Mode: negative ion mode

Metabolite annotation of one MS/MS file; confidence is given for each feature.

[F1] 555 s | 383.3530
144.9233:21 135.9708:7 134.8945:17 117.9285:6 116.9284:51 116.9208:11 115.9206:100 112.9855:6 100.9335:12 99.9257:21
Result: Unknown.

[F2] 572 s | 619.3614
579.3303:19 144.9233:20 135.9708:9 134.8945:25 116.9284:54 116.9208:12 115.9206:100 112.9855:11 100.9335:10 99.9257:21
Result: Not annotated.

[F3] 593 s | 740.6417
694.6367:100[C43H84NO5- (CH2O2 lost)] 395.3529:6[C25H47O3-] 349.3480:11[C24H45O-] 281.2485:7 279.2331:7[C18H31O2-] 255.2333:4[C16H31O2-]
Result: Tentative: Cer 43:1;O4 (C43H85NO5, [M+HCOO]-). Sum composition; the individual chains are not resolved. (ceramide)

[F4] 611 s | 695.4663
695.4673:28[C39H68O8P- (precursor)] 433.2362:25[C21H38O7P-] 415.2260:68[C21H36O6P-] 279.2333:100[C18H31O2-] 152.9960:62[C3H6O5P-] 96.9697:9[H2O4P-] 78.9590:98[O3P-]
Result: phosphatidic acid; PA 18:2_18:2; C39H69O8P; [M-H]-. Double-bond positions are not determined.

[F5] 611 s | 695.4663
695.4673:26[C39H68O8P- (precursor)] 433.2365:25[C21H38O7P-] 415.2263:67[C21H36O6P-] 279.2332:100[C18H31O2-] 152.9960:59[C3H6O5P-] 96.9697:9[H2O4P-] 78.9590:95[O3P-]
Result: Head-group and chain ions give phosphatidic acid: PA 18:2_18:2, C39H69O8P, [M-H]-.

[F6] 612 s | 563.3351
563.3347:100[C28H52O9P- (precursor)] 409.2361:13[C19H38O7P-] 391.2255:26[C19H36O6P-] 255.2329:61[C16H31O2-] 171.1024:21[C9H15O3-] 152.9955:29[C3H6O5P-] 78.9588:21[O3P-]
Result: The ion is C28H52O9P-. Class: Glycerophospholipids. (p = 1.00)

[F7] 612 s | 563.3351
563.3350:100[C28H52O9P- (precursor)] 391.2256:28[C19H36O6P-] 255.2330:70[C16H31O2-] 171.1026:26[C9H15O3-] 152.9958:36[C3H6O5P-] 78.9589:24[O3P-]
Result: The ion is C28H52O9P-. Class: Glycerophospholipids. (p = 1.00)

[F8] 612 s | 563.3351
563.3344:100[C28H52O9P- (precursor)] 391.2253:24[C19H36O6P-] 255.2331:61[C16H31O2-] 171.1027:22[C9H15O3-] 152.9959:31[C3H6O5P-] 78.9589:20[O3P-]
Result: The ion is C28H52O9P-. Class: Glycerophospholipids. (p = 1.00)

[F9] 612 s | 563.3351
563.3349:100[C28H52O9P- (precursor)] 391.2254:29[C19H36O6P-] 255.2330:68[C16H31O2-] 171.1028:28[C9H15O3-] 152.9960:37[C3H6O5P-] 78.9589:26[O3P-]
Result: The ion is C28H52O9P-. Class: Glycerophospholipids. (p = 1.00)

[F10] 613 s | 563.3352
563.3355:100[C28H52O9P- (precursor)] 409.2361:13[C19H38O7P-] 391.2257:27[C19H36O6P-] 307.0953:8[C12H20O7P-] 255.2330:63[C16H31O2-] 171.1026:24[C9H15O3-] 152.9958:34[C3H6O5P-] 78.9589:21[O3P-]
Result: The ion is C28H52O9P-. Class: Glycerophospholipids. (p = 1.00)

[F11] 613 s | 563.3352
563.3351:100[C28H52O9P- (precursor)] 391.2257:31[C19H36O6P-] 255.2330:79[C16H31O2-] 171.1027:29[C9H15O3-] 152.9958:42[C3H6O5P-] 78.9590:27[O3P-]
Result: The ion is C28H52O9P-. Class: Glycerophospholipids. (p = 1.00)

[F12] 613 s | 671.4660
671.4667:100[C37H68O8P- (precursor)] 433.2361:2 415.2252:9[C21H36O6P-] 409.2363:15[C19H38O7P-] 391.2257:39[C19H36O6P-] 279.2328:27[C18H31O2-] 255.2329:74[C16H31O2-] 152.9957:35[C3H6O5P-] 96.9697:4[H2O4P-] 78.9589:25[O3P-]
Result: phosphatidic acid; PA 16:0_18:2; C37H69O8P; [M-H]-.

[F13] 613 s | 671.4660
671.4664:100[C37H68O8P- (precursor)] 433.2338:1 415.2250:7[C21H36O6P-] 409.2364:11[C19H38O7P-] 391.2258:33[C19H36O6P-] 279.2332:23[C18H31O2-] 255.2332:65[C16H31O2-] 152.9958:29[C3H6O5P-] 96.9696:3 78.9589:21[O3P-]
Result: Head-group and chain ions give phosphatidic acid: PA 16:0_18:2, C37H69O8P, [M-H]-. Double-bond positions are not determined.

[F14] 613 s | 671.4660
671.4661:100[C37H68O8P- (precursor)] 433.2378:1 415.2254:8[C21H36O6P-] 409.2361:14[C19H38O7P-] 391.2256:36[C19H36O6P-] 279.2330:27[C18H31O2-] 255.2331:76[C16H31O2-] 152.9959:36[C3H6O5P-] 96.9696:4[H2O4P-] 78.9589:27[O3P-]
Result: [M-H]- of PA 16:0_18:2, C37H69O8P (rule-based lipid annotation).

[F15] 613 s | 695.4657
695.4663:100[C39H68O8P- (precursor)] 433.2365:14[C21H38O7P-] 415.2259:42[C21H36O6P-] 279.2331:97[C18H31O2-] 152.9960:34[C3H6O5P-] 96.9697:3 78.9589:24[O3P-]
Result: PA 18:2_18:2, C39H69O8P, [M-H]-; phosphatidic acid by its class-specific fragments.

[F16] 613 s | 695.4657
695.4661:90[C39H68O8P- (precursor)] 433.2359:16[C21H38O7P-] 415.2256:44[C21H36O6P-] 279.2330:100[C18H31O2-] 152.9960:36[C3H6O5P-] 96.9696:4 78.9589:25[O3P-]
Result: PA 18:2_18:2, C39H69O8P, [M-H]-; phosphatidic acid by its class-specific fragments.

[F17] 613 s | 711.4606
711.4621:100[C39H68O9P- (precursor)] 431.2199:8[C21H36O7P-] 415.2258:7[C21H36O6P-] 295.2281:12[C18H31O3-] 279.2332:23[C18H31O2-] 152.9959:15[C3H6O5P-]
Result: The ion is C39H68O9P-. Class: Glycerophospholipids. (p = 1.00)

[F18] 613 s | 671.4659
671.4662:100[C37H68O8P- (precursor)] 433.2358:1 415.2256:7[C21H36O6P-] 409.2359:12[C19H38O7P-] 391.2255:33[C19H36O6P-] 279.2329:25[C18H31O2-] 255.2331:73[C16H31O2-] 152.9958:34[C3H6O5P-] 96.9696:3[H2O4P-] 78.9588:25[O3P-]
Result: PA 16:0_18:2, C37H69O8P, [M-H]-; phosphatidic acid by its class-specific fragments.

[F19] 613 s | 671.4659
671.4663:100[C37H68O8P- (precursor)] 433.2345:1 415.2251:6[C21H36O6P-] 409.2363:12[C19H38O7P-] 391.2255:33[C19H36O6P-] 279.2330:23[C18H31O2-] 255.2330:67[C16H31O2-] 152.9959:30[C3H6O5P-] 96.9698:3 78.9589:21[O3P-]
Result: Level 3: PA 16:0_18:2 | C37H69O8P | [M-H]-.

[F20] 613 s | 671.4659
671.4661:100[C37H68O8P- (precursor)] 433.2359:1 415.2250:7[C21H36O6P-] 409.2360:13[C19H38O7P-] 391.2257:35[C19H36O6P-] 279.2328:25[C18H31O2-] 255.2330:74[C16H31O2-] 152.9957:35[C3H6O5P-] 96.9695:4[H2O4P-] 78.9588:24[O3P-]
Result: [M-H]- of PA 16:0_18:2, C37H69O8P (rule-based lipid annotation). Double-bond positions are not determined.

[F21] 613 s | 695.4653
695.4663:97[C39H68O8P- (precursor)] 433.2360:14[C21H38O7P-] 415.2257:41[C21H36O6P-] 279.2331:100[C18H31O2-] 152.9958:35[C3H6O5P-] 96.9696:3 78.9589:25[O3P-]
Result: PA 18:2_18:2, C39H69O8P, [M-H]-; phosphatidic acid by its class-specific fragments.

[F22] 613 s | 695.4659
695.4664:94[C39H68O8P- (precursor)] 433.2362:17[C21H38O7P-] 415.2258:46[C21H36O6P-] 396.3567:3 350.3514:4 349.3488:4[C24H45O-] 279.2332:100[C18H31O2-] 152.9959:37[C3H6O5P-] 96.9696:4 78.9589:26[O3P-]
Result: PA 18:2_18:2, C39H69O8P, [M-H]-; phosphatidic acid by its class-specific fragments.

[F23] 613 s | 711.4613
711.4626:36[C39H68O9P- (precursor)] 431.2202:30[C21H36O7P-] 415.2260:20[C21H36O6P-] 295.2279:19[C18H31O3-] 279.2331:36[C18H31O2-] 152.9959:49[C3H6O5P-] 78.9590:100[O3P-]
Result: The ion is C39H68O9P-. Class: Glycerophospholipids. (p = 1.00)

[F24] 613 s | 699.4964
699.4968:100[C39H72O8P- (precursor)] 437.2672:9[C21H42O7P-] 419.2567:26[C21H40O6P-] 417.2398:9 415.2258:6[C21H36O6P-] 283.2643:50[C18H35O2-] 281.2484:20[C18H33O2-] 279.2332:22[C18H31O2-] 152.9959:32[C3H6O5P-] 78.9589:25[O3P-]
Result: [M-H]- of PA 36:2, C39H73O8P (rule-based lipid annotation). Only the total of carbons and double bonds is known.

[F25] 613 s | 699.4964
699.4974:100[C39H72O8P- (precursor)] 419.2566:24[C21H40O6P-] 283.2643:48[C18H35O2-] 281.2484:19[C18H33O2-] 279.2330:21[C18H31O2-] 152.9960:32[C3H6O5P-] 78.9590:25[O3P-]
Result: Lipid: PA 36:2 (C39H73O8P, [M-H]-).

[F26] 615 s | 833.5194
833.5201:100[C43H78O13P- (precursor)] 553.2803:9[C25H46O11P-] 391.2258:11[C19H36O6P-] 279.2334:23[C18H31O2-] 255.2333:36[C16H31O2-] 241.0122:23[C6H10O8P-] 223.0015:6[C6H8O7P-] 152.9960:17[C3H6O5P-] 96.9697:20[H2O4P-] 78.9590:88[O3P-]
Result: Head-group and chain ions give phosphatidylinositol: PI 16:0_18:2, C43H79O13P, [M-H]-.

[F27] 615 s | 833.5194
833.5201:100[C43H78O13P- (precursor)] 553.2787:9[C25H46O11P-] 391.2263:10[C19H36O6P-] 279.2333:23[C18H31O2-] 255.2334:36[C16H31O2-] 241.0122:21[C6H10O8P-] 223.0021:6[C6H8O7P-] 152.9962:17[C3H6O5P-] 96.9697:20[H2O4P-] 78.9590:87[O3P-]
Result: Fragments are those of a phosphatidylinositol. Mass fits PI 16:0_18:2, C43H79O13P, as [M-H]-.

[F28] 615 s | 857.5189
857.5202:79[C45H78O13P- (precursor)] 577.2794:10[C27H46O11P-] 415.2259:16[C21H36O6P-] 279.2332:58[C18H31O2-] 241.0122:25[C6H10O8P-] 223.0017:7[C6H8O7P-] 152.9960:20[C3H6O5P-] 96.9698:23[H2O4P-] 78.9591:100[O3P-]
Result: Lipid: PI 18:2_18:2 (C45H79O13P, [M-H]-).

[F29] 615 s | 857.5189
857.5202:92[C45H78O13P- (precursor)] 577.2782:12[C27H46O11P-] 415.2261:13[C21H36O6P-] 279.2332:55[C18H31O2-] 241.0122:24[C6H10O8P-] 152.9961:18[C3H6O5P-] 96.9698:22[H2O4P-] 78.9590:100[O3P-]
Result: Lipid: PI 18:2_18:2 (C45H79O13P, [M-H]-).

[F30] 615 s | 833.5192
833.5194:100[C43H78O13P- (precursor)] 553.2775:3[C25H46O11P-] 391.2251:4[C19H36O6P-] 279.2331:18[C18H31O2-] 255.2332:19[C16H31O2-] 241.0121:12[C6H10O8P-] 223.0016:2[C6H8O7P-] 152.9960:5[C3H6O5P-] 96.9696:2[H2O4P-] 78.9589:8[O3P-]
Result: Fragments are those of a phosphatidylinositol. Mass fits PI 16:0_18:2, C43H79O13P, as [M-H]-.
